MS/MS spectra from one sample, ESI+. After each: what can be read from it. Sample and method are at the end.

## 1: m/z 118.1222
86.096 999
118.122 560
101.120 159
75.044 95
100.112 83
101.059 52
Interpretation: C6H16NO+; most likely C6H15NO as [M+H]+. No structure assigned. Estimated probability 0.76. Retention 0.4 min.
Peaks: 118.122 C6H16NO+ precursor | 100.112 C6H14N+ (H2O lost) | 86.096 C5H12N+ (CH4O lost)
Ranked candidates for C6H15NO [M+H]+: N,N-diethylethanamine oxide, CC[N+]([O-])(CC)CC (0.23) | N-propylpropan-1-amine oxide, CCC[NH+]([O-])CCC (0.06) | none of these (0.71)

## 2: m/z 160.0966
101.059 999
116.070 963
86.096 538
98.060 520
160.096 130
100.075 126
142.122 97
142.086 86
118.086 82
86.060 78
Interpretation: C7H14NO3+; most likely C7H13NO3 as [M+H]+. No structure assigned. Estimated probability 0.92. Retention 0.5 min.
Peaks: 160.096 C7H14NO3+ precursor | 142.086 C7H12NO2+ (H2O lost) | 118.086 C5H12NO2+ (C2H2O lost) | 116.070 C5H10NO2+ (C2H4O lost) | 101.059 C5H9O2+ (C2H5NO lost) | 100.075 C5H10NO+ (C2H4O2 lost) | 98.060 C5H8NO+ (C2H6O2 lost) | 86.096 C5H12N+ (C2H2O3 lost) | 86.060 C4H8NO+ (C3H6O2 lost)

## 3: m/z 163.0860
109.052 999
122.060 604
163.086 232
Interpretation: Composition C9H11N2O+; not identified further. Estimated probability 0.99. Retention 0.6 min.
Peaks: 163.086 C9H11N2O+ precursor | 122.060 C7H8NO+ (C2H3N lost) | 109.052 C6H7NO+•

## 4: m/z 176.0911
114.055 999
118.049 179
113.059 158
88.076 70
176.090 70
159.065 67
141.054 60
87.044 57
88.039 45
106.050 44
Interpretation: C7H14NO4+; most likely C7H13NO4 as [M+H]+. No structure assigned. Estimated probability 0.89. Retention 0.6 min.
Peaks: 176.090 C7H14NO4+ precursor | 159.065 C7H11O4+ (NH3 lost) | 141.054 C7H9O3+ (H2O + NH3 lost) | 118.049 C4H8NO3+ (C3H6O lost) | 114.055 C5H8NO2+ (C2H6O2 lost) | 113.059 C6H9O2+ (CH5NO2 lost) | 106.050 C3H8NO3+ (C4H6O lost) | 88.076 C4H10NO+ (C3H4O3 lost) | 88.039 C3H6NO2+ (C4H8O2 lost) | 87.044 C4H7O2+ (C3H7NO2 lost)
Ranked candidates for C7H13NO4 [M+H]+: CC(CC(=O)O)NC(C)C(=O)O (0.10) | 2-(butanoylamino)-3-hydroxypropanoic acid, CCCC(=O)NC(CO)C(=O)O (in silico) (0.05) | CC(=O)CCNC(CO)C(=O)O (in silico) (0.03) | none of these (0.82)

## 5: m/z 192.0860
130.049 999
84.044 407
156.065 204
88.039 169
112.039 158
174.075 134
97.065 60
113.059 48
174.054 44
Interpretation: C7H14NO5+; most likely C7H13NO5 as [M+H]+. No structure assigned. Estimated probability 0.93. Retention 0.6 min.
Peaks: 174.075 C7H12NO4+ (H2O lost) | 156.065 C7H10NO3+ (2 H2O lost) | 130.049 C5H8NO3+ (C2H6O2 lost) | 113.059 C6H9O2+ (CH5NO3 lost) | 112.039 C5H6NO2+ (C2H8O3 lost) | 97.065 C6H9O+ (CH5NO4 lost) | 88.039 C3H6NO2+ | 84.044 C4H6NO+

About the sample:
Sample origin: Homo sapiens
MS platform: Q Exactive
Clinical group: no disease reported
Material: tooth powder
Extract: methanol-water (1:1)
Method: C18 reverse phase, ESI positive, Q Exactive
Dataset: phase2 1000 teeth
